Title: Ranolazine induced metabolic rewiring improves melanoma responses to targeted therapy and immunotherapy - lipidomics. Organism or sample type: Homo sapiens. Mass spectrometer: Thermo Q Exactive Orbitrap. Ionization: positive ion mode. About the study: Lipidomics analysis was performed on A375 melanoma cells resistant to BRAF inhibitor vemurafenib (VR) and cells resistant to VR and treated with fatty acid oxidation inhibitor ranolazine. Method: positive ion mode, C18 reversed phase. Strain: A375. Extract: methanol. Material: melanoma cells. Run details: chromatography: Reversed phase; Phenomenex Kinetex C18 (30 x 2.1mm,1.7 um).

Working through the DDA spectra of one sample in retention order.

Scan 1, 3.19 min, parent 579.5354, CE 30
57.0709 999 C4H9+
67.0551 215 C5H7+
69.0708 193 C5H9+
71.0864 879 C5H11+
81.0707 438 C6H9+
83.0863 345 C6H11+
85.1019 654 C6H13+
95.0862 675 C7H11+
97.1018 262 C7H13+
109.1017 380 C8H13+
111.1172 103 C8H15+
123.1171 184 C9H15+
239.2371 114
579.5357 653 C37H71O4+ precursor
Result: Composition C37H71O4+; not identified further. Class: Glycerolipids. Estimated probability 1.00.

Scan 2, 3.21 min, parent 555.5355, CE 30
57.0344 254 C3H5O+
57.0709 612 C4H9+
59.0613 149
71.0864 646 C5H11+
75.0449 125 C3H7O2+
81.0706 120 C6H9+
83.0866 136 C6H11+
85.1019 413 C6H13+
92.1025 163
95.0860 134 C7H11+
109.1018 161 C8H13+
202.8547 70
257.2472 89
313.2743 999 C19H37O3+
Result: Composition C35H71O4+; not identified further. Estimated probability 1.00.

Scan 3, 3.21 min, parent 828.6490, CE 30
67.0553 53 C5H7+
69.0707 54 C5H9+
71.0863 56 C5H11+
81.0704 58 C6H9+
86.0973 124 C5H12N+
92.1014 59
95.0862 45 C7H11+
184.0735 999 C5H15NO4P+
185.0760 39
252.7627 40
264.2687 60
332.7425 41
531.8917 37
687.6296 281 C45H83O4+
Result: Composition C47H91NO8P+; not identified further. Estimated probability 0.99.

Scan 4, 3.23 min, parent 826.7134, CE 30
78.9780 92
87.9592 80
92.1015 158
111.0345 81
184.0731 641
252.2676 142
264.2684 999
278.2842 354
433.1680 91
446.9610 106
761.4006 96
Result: Fragments are those of a hexosylceramide. Mass fits HexCer 43:1;O2, C49H95NO8, as [M+H]+.

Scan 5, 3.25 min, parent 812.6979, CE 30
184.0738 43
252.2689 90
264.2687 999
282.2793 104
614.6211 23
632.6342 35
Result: Fragments are those of a hexosylceramide. Mass fits HexCer 18:1;O2/24:0, C48H93NO8, as [M+H]+.

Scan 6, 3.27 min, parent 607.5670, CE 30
57.0709 946 C4H9+
67.0551 244 C5H7+
69.0708 242 C5H9+
71.0864 999 C5H11+
81.0707 480 C6H9+
83.0863 352 C6H11+
85.1020 674 C6H13+
95.0862 734 C7H11+
97.1018 396 C7H13+
109.1017 445 C8H13+
111.1173 176 C8H15+
123.1173 245 C9H15+
267.2683 130
607.5665 818 C39H75O4+ precursor
Result: Composition C39H75O4+; not identified further. Class: Glycerolipids. Estimated probability 1.00.

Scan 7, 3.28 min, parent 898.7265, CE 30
86.0972 96 C5H12N+
92.1033 51
118.9475 27
125.0002 39
139.1767 27
184.0736 999 C5H15NO4P+
423.4613 30
786.0948 34
842.2034 31
Result: Lipid: PC 44:2 (C52H100NO8P, [M+H]+).

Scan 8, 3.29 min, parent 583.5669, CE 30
57.0345 200 C3H5O+
57.0709 672 C4H9+
59.0612 170
71.0864 615 C5H11+
81.0705 113 C6H9+
83.0864 125 C6H11+
85.1019 415 C6H13+
92.1044 312
95.0864 135 C7H11+
97.1019 104 C7H13+
238.0281 108
313.2745 999 C19H37O3+
407.1068 104
492.9966 101
Result: Composition C37H75O4+; not identified further. Class: Glycerolipids. Estimated probability 1.00.

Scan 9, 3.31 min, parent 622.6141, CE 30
59.0614 30
81.0706 34
82.0660 44 C5H8N+
88.1129 52 C5H14N+
92.1036 105
114.1497 32
142.9357 31
236.2374 304
250.2540 48 C17H32N+
252.2678 122
264.2418 66
264.2688 999
282.2797 156 C18H36NO+
395.0793 37
Result: Cer 40:1;O2, C40H79NO3, [M+H]+; ceramide by its class-specific fragments.

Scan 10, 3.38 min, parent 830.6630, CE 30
67.0553 78 C5H7+
69.0709 116 C5H9+
71.0864 120 C5H11+
83.0860 92 C6H11+
92.1018 130
100.9656 79
113.0400 84 C9H5+
124.8509 91
166.1696 107
184.0735 999 C5H15NO4P+
229.1124 85
273.1117 84 C9H22O7P+
689.6433 421
815.2535 124
Result: Composition C47H93NO8P+; not identified further. Class: Glycerophospholipids. Estimated probability 0.97.

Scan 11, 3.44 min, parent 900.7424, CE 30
63.0351 62
79.0363 57
92.1029 217
184.0734 999 C5H15NO4P+
313.0398 75
361.2196 68 C25H29O2+
393.3087 73
401.1740 64 C19H30O7P+
Result: phosphatidylcholine; PC 44:1; C52H102NO8P; [M+H]+.

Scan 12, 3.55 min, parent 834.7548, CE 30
67.0551 385 C5H7+
71.0863 406 C5H11+
81.0706 999 C6H9+
83.0864 706 C6H11+
85.1018 382 C6H13+
92.1026 599
95.0861 908 C7H11+
97.1018 524 C7H13+
121.1016 480 C9H13+
135.1173 383 C10H15+
535.4726 863
549.4896 849 C35H65O4+
561.4865 494
563.5007 678
Result: Composition C52H100NO6+; not identified further. Class: Glycerolipids. Estimated probability 1.00.

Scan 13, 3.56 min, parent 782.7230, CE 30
62.0039 367
88.1126 417 C5H14N+
92.1036 928
118.1230 464 C6H16NO+
125.1320 494
184.0739 999 C9H12O4+•
306.8976 441
523.4775 512
537.4846 755
746.5975 432
Result: Formula only (level 4): ion C48H96NO6+; adduct uncertain.

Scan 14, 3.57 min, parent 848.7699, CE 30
67.0552 231 C5H7+
69.0708 315 C5H9+
71.0864 269 C5H11+
81.0707 488 C6H9+
83.0863 411 C6H11+
85.1019 209 C6H13+
95.0862 581 C7H11+
97.1018 347 C7H13+
109.1018 374 C8H13+
121.1015 267 C9H13+
135.1171 222 C10H15+
549.4882 999
575.5038 522
577.5199 568 C37H69O4+
Result: Level 3: TG 50:2 | C53H98O6 | [M+NH4]+.

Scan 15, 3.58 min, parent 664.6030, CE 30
81.0707 157 C6H9+
83.0864 151 C6H11+
88.1128 194
92.1044 314
95.0861 209 C7H11+
109.1017 301 C8H13+
135.1170 298 C10H15+
147.1174 446 C11H15+
161.1326 406 C12H17+
175.1484 214 C13H19+
369.3524 999 C27H45+
440.2077 216
495.2660 170
496.2667 548
Result: Composition C45H78NO2+; not identified further. Estimated probability 1.00.

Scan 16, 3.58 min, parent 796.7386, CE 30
57.0710 414 C4H9+
67.0551 162 C5H7+
69.0709 194 C5H9+
71.0864 488 C5H11+
81.0707 250 C6H9+
83.0863 167 C6H11+
85.1020 365 C6H13+
92.1037 254
95.0863 449 C7H11+
97.1017 161 C7H13+
109.1016 252 C8H13+
239.2371 152
523.4731 999 C33H63O4+
551.5021 458
Result: Lipid: TG 46:0 (C49H94O6, [M+NH4]+). Sum composition; the individual chains are not resolved.

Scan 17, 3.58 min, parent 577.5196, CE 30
57.0710 675 C4H9+
67.0551 434 C5H7+
69.0708 568 C5H9+
71.0863 561 C5H11+
81.0707 788 C6H9+
83.0864 585 C6H11+
85.1021 370 C6H13+
92.1031 577
95.0861 999 C7H11+
97.1017 354 C7H13+
109.1016 501 C8H13+
121.1017 404 C9H13+
135.1172 304 C10H15+
577.5205 791 C37H69O4+ precursor
Result: Tentative composition C37H69O4+.

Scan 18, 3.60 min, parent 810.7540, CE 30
57.0708 387 C4H9+
71.0865 504 C5H11+
81.0708 324 C6H9+
83.0856 254 C6H11+
85.1020 331 C6H13+
95.0864 505 C7H11+
184.0738 513
246.1023 238
264.2677 319
458.2707 240
523.4704 358
537.4926 999 C34H65O4+
551.5048 353 C35H67O4+
787.2214 225
Result: Lipid: TG 47:0 (C50H96O6, [M+NH4]+).

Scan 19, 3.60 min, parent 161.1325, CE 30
55.0551 49 C4H7+
67.0549 33 C5H7+ (C7H10 lost)
69.0706 47 C5H9+ (C7H8 lost)
81.0706 116 C6H9+ (C6H8 lost)
83.0862 32 C6H11+ (C6H6 lost)
91.0550 129 C7H7+ (C5H10 lost)
92.1023 87
93.0705 86 C7H9+ (C5H8 lost)
95.0862 60 C7H11+ (C5H6 lost)
101.0964 73
105.0705 360 C8H9+ (C4H8 lost)
119.0858 467 C9H11+ (C3H6 lost)
133.1014 293 C10H13+ (C2H4 lost)
161.1327 999 C12H17+ precursor
Result: Composition C12H17+; not identified further. Estimated probability 0.99.

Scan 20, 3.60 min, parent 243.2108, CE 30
81.0706 57 C6H9+
95.0863 172 C7H11+
97.0655 111
107.0859 74 C8H11+
109.1016 105 C8H13+
121.1014 83 C9H13+
133.1015 131 C10H13+
135.1172 175 C10H15+
147.1170 186 C11H15+ (C7H12 lost)
149.1327 77 C11H17+ (C7H10 lost)
159.1174 57 C12H15+ (C6H12 lost)
161.1328 152 C12H17+ (C6H10 lost)
187.1481 92
243.2110 999 C18H27+ precursor
Result: Composition C18H27+; not identified further. Estimated probability 1.00.

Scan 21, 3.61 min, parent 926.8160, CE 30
67.0552 593 C5H7+
69.0707 486 C5H9+
71.0864 428 C5H11+
81.0707 783 C6H9+
83.0862 499 C6H11+
85.1020 389 C6H13+
92.1013 470
93.0706 376 C7H9+
95.0863 999 C7H11+
97.1017 565 C7H13+
109.1016 379 C8H13+
121.1014 458 C9H13+
135.1171 371 C10H15+
627.5296 492
Result: Tentative composition C59H108NO6+.

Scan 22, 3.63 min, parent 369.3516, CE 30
81.0707 314 C6H9+
83.0863 200 C6H11+
95.0862 422 C7H11+
109.1017 396 C8H13+
121.1016 166 C9H13+
123.1173 194 C9H15+
133.1013 164 C10H13+
135.1170 386 C10H15+
147.1170 567 C11H15+
149.1327 231 C11H17+
161.1326 545 C12H17+
175.1483 241 C13H19+
215.1797 172 C16H23+
369.3519 999 C27H45+ precursor
Result: Composition C27H45+; not identified further. Class: Steroids and steroid derivatives. Possibly formed in the source. Estimated probability 1.00.

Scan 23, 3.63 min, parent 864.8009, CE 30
67.0550 340 C5H7+
69.0708 388 C5H9+
71.0864 604 C5H11+
81.0706 648 C6H9+
83.0862 621 C6H11+
85.1019 455 C6H13+
95.0862 930 C7H11+
97.1018 421 C7H13+
109.1018 480 C8H13+
123.1171 357 C9H15+
563.5040 440
565.5188 876
577.5208 626 C37H69O4+
591.5347 999
Result: [M+NH4]+ of TG 51:1, C54H102O6 (rule-based lipid annotation).

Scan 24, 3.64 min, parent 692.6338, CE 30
81.0706 189 C6H9+
83.0862 150 C6H11+
88.1128 154
92.1046 382
109.1017 254 C8H13+
111.1173 145 C8H15+
121.1013 149 C9H13+
123.1171 184 C9H15+
135.1172 182 C10H15+
147.1171 401 C11H15+
149.1323 190 C11H17+
161.1329 456 C12H17+
175.1487 189 C13H19+
369.3526 999 C27H45+
Result: Composition C47H82NO2+; not identified further. Estimated probability 1.00.

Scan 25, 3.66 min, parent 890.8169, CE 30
67.0553 248 C5H7+
69.0709 282 C5H9+
71.0864 210 C5H11+
81.0706 365 C6H9+
83.0864 359 C6H11+
95.0862 500 C7H11+
97.1020 291 C7H13+
109.1017 315 C8H13+
577.5210 257 C37H69O4+
589.5188 276
591.5352 999
603.5345 231
605.5510 259
617.5496 224
Result: Lipid: TG 53:2 (C56H104O6, [M+NH4]+).

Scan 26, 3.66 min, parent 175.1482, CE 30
81.0707 119 C6H9+ (C7H10 lost)
91.0551 74 C7H7+ (C6H12 lost)
92.1049 42
93.0707 71 C7H9+ (C6H10 lost)
95.0862 44 C7H11+ (C6H8 lost)
98.9853 35
105.0703 147 C8H9+ (C5H10 lost)
119.0859 315 C9H11+ (C4H8 lost)
133.1016 256 C10H13+ (C3H6 lost)
147.1175 104 C11H15+ (C2H4 lost)
157.1011 58
175.1483 999 C13H19+ precursor
Result: Composition C13H19+; not identified further. Estimated probability 1.00.

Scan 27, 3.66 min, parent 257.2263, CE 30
92.1053 88
93.0704 100 C7H9+
95.0865 174 C7H11+
109.1020 145 C8H13+
113.0606 83
135.1171 148 C10H15+
147.1170 228 C11H15+
149.1330 118 C11H17+
161.1328 231 C12H17+ (C7H12 lost)
169.0863 83
175.1486 184 C13H19+ (C6H10 lost)
201.1654 110 C15H21+ (C4H8 lost)
209.0631 87
257.2264 999 C19H29+ precursor
Result: Composition C19H29+; not identified further. Estimated probability 0.94.

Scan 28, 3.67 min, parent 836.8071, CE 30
69.0707 310 C5H9+
71.0864 999 C5H11+
81.0708 192 C6H9+
83.0864 356 C6H11+
85.1020 721 C6H13+
92.1038 205
95.0861 265 C7H11+
97.1017 316 C7H13+
109.1018 182 C8H13+
111.1173 115 C8H15+
537.4863 104
551.5016 166
563.5403 370
577.5184 247
Result: Ion C53H106NO5+, likely [M+NH4]+ of C53H102O5; structure open. Class: Glycerolipids. Estimated probability 0.95.

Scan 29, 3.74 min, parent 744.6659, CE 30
83.0864 183 C6H11+
88.1125 160 C5H14N+
92.1048 390
109.1019 202 C8H13+
121.1013 192 C9H13+
135.1176 188 C10H15+
147.1175 492 C11H15+
149.1332 201 C11H17+
161.1323 184
184.0738 331
362.8166 166
369.3511 999
603.5356 400
647.3533 183
Result: The ion is best explained as C51H86NO2+.

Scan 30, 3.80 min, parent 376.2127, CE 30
64.0196 34
97.8658 45
135.0806 554 C9H11O+
161.0959 101
173.0953 49
177.9027 42
191.1068 999 C12H15O2+
209.1173 578
Result: Composition C21H30NO5+; not identified further. This ion alone may not settle the call. Estimated probability 0.98.

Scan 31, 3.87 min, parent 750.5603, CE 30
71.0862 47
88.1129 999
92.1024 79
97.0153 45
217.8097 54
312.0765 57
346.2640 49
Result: No annotation.

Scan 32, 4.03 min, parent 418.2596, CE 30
68.0835 77
88.1128 264
92.1028 106
117.0551 203 C5H9O3+
135.0808 324 C9H11O+
173.0972 129 C12H13O+
191.1069 999 C12H15O2+
209.1176 453 C12H17O3+
Result: Composition C24H36NO5+; not identified further. Class: Benzene and substituted derivatives. Estimated probability 1.00.

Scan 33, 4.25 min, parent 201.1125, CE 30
92.1036 526
95.0861 384 C7H11+
97.0655 999 C6H9O+
113.0604 525 C6H9O2+ (C4H8O2 lost)
115.0757 686 C6H11O2+ (C4H6O2 lost)
161.0872 373
198.8043 364
Result: Composition C10H17O4+; not identified further. Estimated probability 0.97.
